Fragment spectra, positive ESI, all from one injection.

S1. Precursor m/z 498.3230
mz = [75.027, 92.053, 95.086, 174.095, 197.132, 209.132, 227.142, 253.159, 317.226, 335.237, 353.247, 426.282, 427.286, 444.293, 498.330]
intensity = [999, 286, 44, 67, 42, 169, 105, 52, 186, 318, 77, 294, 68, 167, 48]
ann = ["C3H7S+", "C3H10NS+", "C7H11+", "C8H16NOS+", "C15H17+", "C16H17+", "C16H19O+", "C18H21O+", "C24H29+", "C24H31O+", "", "C24H42O4S+•", "", "C27H42NO2S+ (3 H2O lost)", "precursor"]
Result: Likely formula C27H47NO5S ([M+H]+, ion C27H48NO5S+). Class: Steroids and steroid derivatives. Confidence 0.97. RT = 4.2 min.
Candidates for C27H47NO5S [M+H]+, with the chance of each: 14% CSCCNC(=O)CCC(C)C1CCC2C3C(O)C(O)C4CC(O)CCC4(C)C3CC(O)C12C (in silico); 3% CSCCNC(=O)CCC(C)C1CCC2C3C(O)CC4(O)CC(O)CCC4(C)C3CC(O)C12C (in silico); 83% not listed

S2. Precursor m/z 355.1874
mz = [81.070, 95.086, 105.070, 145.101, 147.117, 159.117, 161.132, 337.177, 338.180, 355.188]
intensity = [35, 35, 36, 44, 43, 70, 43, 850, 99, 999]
ann = ["C6H9+", "C7H11+", "C8H9+", "C11H13+", "C11H15+", "C12H15+", "C12H17+", "C20H26NaO3+ (H2O lost)", "", "precursor"]
Result: Likely formula C20H28O4 ([M+Na]+, ion C20H28NaO4+). Confidence 0.96. RT = 4.6 min

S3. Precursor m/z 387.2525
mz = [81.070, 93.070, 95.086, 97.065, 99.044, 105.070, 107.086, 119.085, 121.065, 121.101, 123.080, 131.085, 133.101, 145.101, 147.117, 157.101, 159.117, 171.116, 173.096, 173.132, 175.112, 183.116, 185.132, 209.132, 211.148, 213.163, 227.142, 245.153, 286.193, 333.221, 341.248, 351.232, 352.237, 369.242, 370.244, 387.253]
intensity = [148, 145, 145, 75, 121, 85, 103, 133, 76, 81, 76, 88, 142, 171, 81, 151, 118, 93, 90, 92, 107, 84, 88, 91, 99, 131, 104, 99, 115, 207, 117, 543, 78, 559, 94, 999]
ann = ["C6H9+", "C7H9+", "C7H11+", "", "", "C8H9+", "C8H11+", "C9H11+", "C8H9O+", "C9H13+", "C8H11O+", "C10H11+", "C10H13+", "C11H13+", "C11H15+", "C12H13+", "C12H15+", "C13H15+", "", "C13H17+", "", "C14H15+", "C14H17+", "C16H17+", "C16H19+", "", "", "", "", "C24H29O+ (3 H2O lost)", "", "C24H31O2+ (2 H2O lost)", "", "C24H33O3+ (H2O lost)", "", "precursor"]
Result: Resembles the [M+H-H2O]+ spectrum of Gitoxigenin (CC12CCC(O)CC1CCC1C2CCC2(C)C(C3=CC(=O)OC3)C(O)CC12O, m/z 373.2373); the precursor differs by +CH2. 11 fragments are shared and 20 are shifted. That gives C24H35O4+. The scaffold is a hypothesis. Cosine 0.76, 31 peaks. RT = 4.1 min

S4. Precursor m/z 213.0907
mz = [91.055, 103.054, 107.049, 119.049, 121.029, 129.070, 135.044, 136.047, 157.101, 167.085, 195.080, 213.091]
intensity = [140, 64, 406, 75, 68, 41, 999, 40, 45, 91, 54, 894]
ann = ["C7H7+", "C8H7+", "C7H7O+", "C8H7O+ (C6H6O lost)", "C7H5O2+ (C7H8 lost)", "C10H9+ (C4H4O2 lost)", "C8H7O2+ (C6H6 lost)", "", "C12H13+ (C2O2 lost)", "C13H11+ (CH2O2 lost)", "C14H11O+ (H2O lost)", "precursor"]
Result: Composition C14H13O2+; not identified further. Class: Stilbenes. Confidence 1.00. RT = 4.6 min

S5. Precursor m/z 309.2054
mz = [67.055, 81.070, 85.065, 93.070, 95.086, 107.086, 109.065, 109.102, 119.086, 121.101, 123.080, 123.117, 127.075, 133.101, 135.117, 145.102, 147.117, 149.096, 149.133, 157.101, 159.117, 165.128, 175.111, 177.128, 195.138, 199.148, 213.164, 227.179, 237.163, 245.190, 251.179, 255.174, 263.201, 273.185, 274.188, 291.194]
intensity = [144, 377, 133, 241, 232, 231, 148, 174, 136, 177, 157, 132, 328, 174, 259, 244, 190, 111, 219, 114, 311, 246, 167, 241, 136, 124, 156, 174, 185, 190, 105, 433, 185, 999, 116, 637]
ann = ["C5H7+", "C6H9+", "C5H9O+", "C7H9+", "C7H11+", "C8H11+", "C7H9O+", "C8H13+", "C9H11+", "C9H13+", "C8H11O+", "C9H15+", "C7H11O2+", "C10H13+", "C10H15+", "C11H13+", "C11H15+", "C10H13O+", "C11H17+", "C12H13+", "C12H15+", "C11H17O+", "C12H15O+", "C12H17O+", "C12H19O2+", "C15H19+", "C16H21+ (C2H8O4 lost)", "C17H23+ (CH6O4 lost)", "", "C17H25O+ (CH2O2 + H2O lost)", "", "C18H23O+ (3 H2O lost)", "C17H27O2+ (CH2O2 lost)", "C18H25O2+ (2 H2O lost)", "", ""]
Result: Composition C18H29O4+; not identified further. Confidence 0.99. RT = 4.7 min

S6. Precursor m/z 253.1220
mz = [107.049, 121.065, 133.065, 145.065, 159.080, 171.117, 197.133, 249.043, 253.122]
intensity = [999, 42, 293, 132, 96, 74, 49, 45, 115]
ann = ["C7H7O+", "C8H9O+", "C9H9O+", "C10H9O+", "C11H11O+ (C6H6O lost)", "C13H15+ (C4H2O2 lost)", "C15H17+ (C2O2 lost)", "", "precursor"]
Result: Composition C17H17O2+; not identified further. Confidence 1.00. RT = 4.2 min.
Candidates for C17H16O2 [M+H]+, with the chance of each: 5% 2,2'-spirobi[1,3-dihydroindene]-5,5'-diol, Oc1ccc2c(c1)CC1(C2)Cc2ccc(O)cc2C1; 4% 1,5-bis(4-hydroxyphenyl)-1,4-pentadiene, Oc1ccc(C=CCC=Cc2ccc(O)cc2)cc1; 3% Oc1ccc(CC2CC=Cc3cc(O)ccc32)cc1; 88% not listed

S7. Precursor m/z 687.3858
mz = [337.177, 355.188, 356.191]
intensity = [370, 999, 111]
ann = ["C20H26NaO3+", "C20H28NaO4+", ""]
Result: Composition C40H56NaO8+; not identified further. Confidence 0.96. RT = 4.6 min

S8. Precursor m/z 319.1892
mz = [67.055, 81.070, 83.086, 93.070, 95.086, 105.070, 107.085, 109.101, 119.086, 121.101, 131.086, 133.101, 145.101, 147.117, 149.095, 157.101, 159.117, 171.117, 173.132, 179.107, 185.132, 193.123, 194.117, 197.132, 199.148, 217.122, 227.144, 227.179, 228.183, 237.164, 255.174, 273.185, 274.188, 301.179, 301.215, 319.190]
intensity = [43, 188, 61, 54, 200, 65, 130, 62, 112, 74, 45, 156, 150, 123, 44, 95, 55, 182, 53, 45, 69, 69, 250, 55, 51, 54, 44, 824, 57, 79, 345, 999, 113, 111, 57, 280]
ann = ["C5H7+", "C6H9+", "", "C7H9+", "C7H11+", "C8H9+", "C8H11+", "C8H13+", "C9H11+", "C9H13+", "C10H11+", "C10H13+", "C11H13+", "C11H15+", "", "C12H13+", "C12H15+", "C13H15+", "C13H17+", "C11H15O2+", "C14H17+", "C12H17O2+", "", "", "C15H19+", "C14H17O2+", "", "C17H23+ (C2H4O4 lost)", "", "", "C18H23O+ (CH2O2 + H2O lost)", "C18H25O2+ (CH2O2 lost)", "", "C19H25O3+ (H2O lost)", "", "precursor"]
Result: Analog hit: Gibberellin A12 | C=C1CC23CC1CCC2C1(C)CCCC(C)(C(=O)O)C1C3C(=O)O | [M+H]+ | delta -14.0157 | -CH2. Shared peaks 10, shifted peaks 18. Ion C19H27O4+, neutral C19H26O4. The link is tentative. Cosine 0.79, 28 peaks. RT = 4.0 min

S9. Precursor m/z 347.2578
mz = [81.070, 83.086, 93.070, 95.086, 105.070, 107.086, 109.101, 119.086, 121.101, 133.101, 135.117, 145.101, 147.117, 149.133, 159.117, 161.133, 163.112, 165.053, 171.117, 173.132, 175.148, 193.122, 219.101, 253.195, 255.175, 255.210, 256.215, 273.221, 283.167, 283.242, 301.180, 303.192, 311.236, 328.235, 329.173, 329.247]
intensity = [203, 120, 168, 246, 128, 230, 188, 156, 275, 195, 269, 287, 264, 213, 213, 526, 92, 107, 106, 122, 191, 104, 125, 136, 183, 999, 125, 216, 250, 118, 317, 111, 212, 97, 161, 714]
ann = ["C6H9+", "C6H11+", "C7H9+", "C7H11+", "C8H9+", "C8H11+", "C8H13+", "C9H11+", "C9H13+", "C10H13+", "C10H15+", "C11H13+", "C11H15+", "C11H17+", "C12H15+", "C12H17+", "C11H15O+", "", "C13H15+", "C13H17+", "C13H19+", "C12H17O2+", "C13H15O3+", "C19H25+ (C3H10O3 lost)", "", "C19H27+ (C3H8O3 lost)", "", "C19H29O+ (C3H6O2 lost)", "", "C21H31+ (CH2O2 + H2O lost)", "", "", "", "", "", "C22H33O2+ (H2O lost)"]
Result: Composition C22H35O3+; not identified further. Class: Steroids and steroid derivatives. Confidence 1.00. RT = 4.5 min

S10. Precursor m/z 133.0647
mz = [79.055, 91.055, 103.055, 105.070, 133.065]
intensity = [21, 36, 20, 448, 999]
ann = ["C6H7+ (C3H2O lost)", "C7H7+ (C2H2O lost)", "C8H7+ (CH2O lost)", "C8H9+ (CO lost)", "precursor"]
Result: Composition C9H9O+; not identified further. Confidence 1.00. RT = 4.2 min

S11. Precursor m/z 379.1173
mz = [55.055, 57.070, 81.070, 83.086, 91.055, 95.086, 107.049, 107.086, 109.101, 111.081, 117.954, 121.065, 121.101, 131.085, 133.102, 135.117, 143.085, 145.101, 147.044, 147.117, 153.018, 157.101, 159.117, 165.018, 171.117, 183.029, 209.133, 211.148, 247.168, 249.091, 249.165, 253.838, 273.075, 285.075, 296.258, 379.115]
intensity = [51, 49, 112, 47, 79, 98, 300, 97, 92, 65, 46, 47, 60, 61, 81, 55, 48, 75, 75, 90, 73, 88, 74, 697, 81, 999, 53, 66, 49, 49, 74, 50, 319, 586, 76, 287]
ann = ["C4H7+", "C4H9+", "C6H9+", "C6H11+", "C7H7+", "C7H11+", "C7H7O+", "C8H11+", "", "C7H11O+", "", "C8H9O+", "", "C10H11+", "C10H13+", "", "C11H11+", "C11H13+", "C9H7O2+", "", "C7H5O4+", "C12H13+", "", "C8H5O4+", "", "C8H7O5+", "", "", "", "C17H13O2+", "", "", "C15H13O5+", "C16H13O5+ (C6H6O lost)", "", "precursor"]
Result: Likely formula C22H18O6 ([M+H]+, ion C22H19O6+). Class: Diarylheptanoids. Confidence 0.94. RT = 4.8 min.
Candidates for C22H18O6 [M+H]+, with the chance of each: 13% Phelligrin A, O=C1CC(c2ccc(O)cc2)Oc2cc(O)c(Cc3ccccc3O)c(O)c21; 4% O=C1CC(c2ccc(O)cc2)Oc2c(Cc3ccccc3O)c(O)cc(O)c21 (in silico); 83% not listed

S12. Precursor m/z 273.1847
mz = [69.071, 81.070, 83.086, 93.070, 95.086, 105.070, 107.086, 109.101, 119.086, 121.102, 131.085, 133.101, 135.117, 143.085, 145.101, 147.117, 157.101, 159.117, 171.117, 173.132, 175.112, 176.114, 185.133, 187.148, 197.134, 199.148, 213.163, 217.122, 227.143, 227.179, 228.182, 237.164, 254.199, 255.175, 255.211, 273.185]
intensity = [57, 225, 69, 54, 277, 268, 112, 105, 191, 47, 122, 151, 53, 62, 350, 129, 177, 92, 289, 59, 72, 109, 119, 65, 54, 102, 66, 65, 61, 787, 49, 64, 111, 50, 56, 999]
ann = ["C5H9+", "C6H9+", "C6H11+", "C7H9+", "C7H11+", "C8H9+", "C8H11+", "C8H13+", "C9H11+", "C9H13+", "C10H11+", "C10H13+", "C10H15+", "C11H11+", "C11H13+", "C11H15+", "C12H13+", "C12H15+", "C13H15+", "C13H17+", "C12H15O+ (C6H10O lost)", "", "C14H17+ (C4H8O2 lost)", "C14H19+ (C4H6O2 lost)", "C15H17+ (C3H8O2 lost)", "C15H19+ (C3H6O2 lost)", "C16H21+ (C2H4O2 lost)", "C14H17O2+ (C4H8 lost)", "C16H19O+ (C2H6O lost)", "C17H23+ (CH2O2 lost)", "", "C18H21+ (2 H2O lost)", "", "C18H23O+ (H2O lost)", "", "precursor"]
Result: Composition C18H25O2+; not identified further. Confidence 1.00. May be an in-source fragment of S8. RT = 3.9 min

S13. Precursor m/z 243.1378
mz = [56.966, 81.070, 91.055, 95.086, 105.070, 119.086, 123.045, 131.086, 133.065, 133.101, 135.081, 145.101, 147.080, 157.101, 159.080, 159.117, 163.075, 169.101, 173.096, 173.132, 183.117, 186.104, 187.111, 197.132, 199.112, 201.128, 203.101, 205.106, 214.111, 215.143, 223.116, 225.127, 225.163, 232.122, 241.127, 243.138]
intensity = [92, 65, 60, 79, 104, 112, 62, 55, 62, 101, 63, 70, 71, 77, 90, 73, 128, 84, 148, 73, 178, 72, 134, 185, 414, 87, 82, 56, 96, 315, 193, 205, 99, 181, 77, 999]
ann = ["", "C6H9+", "C7H7+", "C7H11+", "C8H9+", "C9H11+", "C7H7O2+", "C10H11+", "C9H9O+", "C10H13+", "C9H11O+", "C11H13+ (C5H6O2 lost)", "C10H11O+ (C6H8O lost)", "C12H13+ (C4H6O2 lost)", "C11H11O+ (C5H8O lost)", "C12H15+ (C4H4O2 lost)", "C10H11O2+ (C6H8 lost)", "C13H13+ (C3H6O2 lost)", "C12H13O+ (C4H6O lost)", "C13H17+ (C3H2O2 lost)", "C14H15+ (C2H4O2 lost)", "C13H14O+•", "C13H15O+ (C3H4O lost)", "C15H17+ (CH2O2 lost)", "C14H15O+ (C2H4O lost)", "C14H17O+ (C2H2O lost)", "", "", "", "C15H19O+ (CO lost)", "", "C16H17O+ (H2O lost)", "", "", "", "precursor"]
Result: Composition C16H19O2+; not identified further. Confidence 0.99. RT = 4.3 min

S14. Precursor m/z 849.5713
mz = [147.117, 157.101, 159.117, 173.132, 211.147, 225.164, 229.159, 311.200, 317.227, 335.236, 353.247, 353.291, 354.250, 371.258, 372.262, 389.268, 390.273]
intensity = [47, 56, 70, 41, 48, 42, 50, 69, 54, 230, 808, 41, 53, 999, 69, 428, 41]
ann = ["C11H15+", "C12H13+", "C12H15+", "C13H17+", "C16H19+", "C17H21+", "C16H21O+", "C21H27O2+", "C24H29+", "", "C24H33O2+", "", "", "C24H35O3+", "", "C24H37O4+", ""]
Result: Composition C48H81O12+; not identified further. Class: Steroids and steroid derivatives. Confidence 1.00. RT = 4.3 min.
Candidates for C24H40O6 [2M+H]+, with the chance of each: 30% CC(CCC(=O)O)C1CCC2C3C(O)C(O)C4CC(O)CCC4(C)C3CC(O)C12C; 7% 1beta-Hydroxycholic acid, CC(CCC(=O)O)C1CCC2C3C(O)CC4CC(O)CC(O)C4(C)C3CC(O)C12C; 6% 2b-Hydroxycholate, CC(CCC(=O)O)C1CCC2C3C(O)CC4CC(O)C(O)CC4(C)C3CC(O)C12C; 4% CC(CCC(=O)O)C1CCC2C3C(O)CC4(O)CC(O)CCC4(C)C3CC(O)C12C; 53% not listed

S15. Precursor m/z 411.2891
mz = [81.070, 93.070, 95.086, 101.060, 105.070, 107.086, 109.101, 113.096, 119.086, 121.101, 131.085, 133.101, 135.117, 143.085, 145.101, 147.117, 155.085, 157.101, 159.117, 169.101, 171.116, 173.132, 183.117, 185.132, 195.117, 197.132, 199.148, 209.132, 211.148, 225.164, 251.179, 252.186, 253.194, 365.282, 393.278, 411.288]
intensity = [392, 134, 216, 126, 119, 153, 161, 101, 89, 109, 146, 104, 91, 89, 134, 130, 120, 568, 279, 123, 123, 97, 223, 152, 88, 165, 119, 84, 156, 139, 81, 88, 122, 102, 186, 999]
ann = ["C6H9+", "C7H9+", "C7H11+", "", "C8H9+", "C8H11+", "C8H13+", "", "C9H11+", "C9H13+", "C10H11+", "C10H13+", "C10H15+", "C11H11+", "C11H13+", "C11H15+", "C12H11+", "C12H13+", "C12H15+", "C13H13+", "C13H15+", "C13H17+", "C14H15+", "C14H17+", "C15H15+", "C15H17+", "C15H19+", "C16H17+", "C16H19+", "C17H21+", "", "", "", "", "", "precursor"]
Result: Level 3: related to the [M+H-H2O]+ ion of Iloprost, CC#CCC(C)C(O)C=CC1C(O)CC2CC(=CCCCC(=O)O)CC21, with +C5H8 (+68.0626 Da). 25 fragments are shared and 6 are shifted. That gives C27H39O3+. The formula is firmer than the structure. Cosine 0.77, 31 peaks. RT = 4.0 min

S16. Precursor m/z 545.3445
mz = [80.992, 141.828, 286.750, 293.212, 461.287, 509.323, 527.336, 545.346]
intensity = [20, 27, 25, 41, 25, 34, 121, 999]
ann = ["", "", "", "C18H29O3+", "C25H42NaO6+ (C5H8O lost)", "", "C30H48NaO6+ (H2O lost)", "precursor"]
Result: Composition C30H50NaO7+; not identified further. Confidence 0.93. RT = 4.4 min

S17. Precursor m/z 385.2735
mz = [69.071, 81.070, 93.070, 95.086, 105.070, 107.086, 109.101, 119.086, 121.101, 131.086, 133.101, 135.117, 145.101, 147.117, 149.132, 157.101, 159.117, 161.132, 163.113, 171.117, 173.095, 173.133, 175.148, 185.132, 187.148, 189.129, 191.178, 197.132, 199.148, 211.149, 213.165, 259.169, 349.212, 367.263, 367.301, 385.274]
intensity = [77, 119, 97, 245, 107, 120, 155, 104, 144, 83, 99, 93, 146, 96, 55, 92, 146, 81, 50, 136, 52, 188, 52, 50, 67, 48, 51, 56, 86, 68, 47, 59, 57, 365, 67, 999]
ann = ["", "C6H9+", "C7H9+", "C7H11+", "C8H9+", "C8H11+", "C8H13+", "C9H11+", "C9H13+", "C10H11+", "C10H13+", "C10H15+", "C11H13+", "C11H15+", "C11H17+", "C12H13+", "C12H15+", "C12H17+", "", "C13H15+", "", "C13H17+", "C13H19+", "C14H17+", "C14H19+", "", "", "", "C15H19+", "", "C16H21+", "C17H23O2+", "", "C25H35O2+ (H2O lost)", "", "precursor"]
Result: Level 3: related to the [M+H-2H2O]+ ion of Lithocholic acid, CC(CCC(=O)O)C1CCC2C3CCC4CC(O)CCC4(C)C3CCC12C, with +CO2 (+43.9898 Da). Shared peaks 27, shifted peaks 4. That gives C25H37O3+. The link is tentative. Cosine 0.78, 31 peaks. RT = 4.7 min

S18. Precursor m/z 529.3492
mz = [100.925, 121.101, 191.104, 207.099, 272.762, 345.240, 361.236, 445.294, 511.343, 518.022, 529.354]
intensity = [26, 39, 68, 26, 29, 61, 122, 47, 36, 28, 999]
ann = ["", "C9H13+", "C10H16NaO2+", "C10H16NaO3+", "", "C20H34NaO3+", "C20H34NaO4+", "", "", "", "precursor"]
Result: Likely formula C30H50O6 ([M+Na]+, ion C30H50NaO6+). Confidence 0.93. RT = 4.8 min

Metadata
Species: Rattus norvegicus
MS platform: Q Exactive
Preparation in this study: Feces extracted in 50% methanol with bead homogenization, lyophilized, resuspended in 50% MeOH with sulfadimethoxine. Plasma extracted in 80% methanol. Vanquish UHPLC, Kinetex C18 column, Q Exactive, positive mode.
Run details: treatment: control diet; time: time point 2; extract: methanol-water methanol-water (1:1); latitude and longitude as deposited: 42.06 N, 87.67 W; material: feces; method: C18 reverse phase, positive mode, Q Exactive; strain: Sprague Dawley
Study: ONR Primary - Stool and Plasma
Accession: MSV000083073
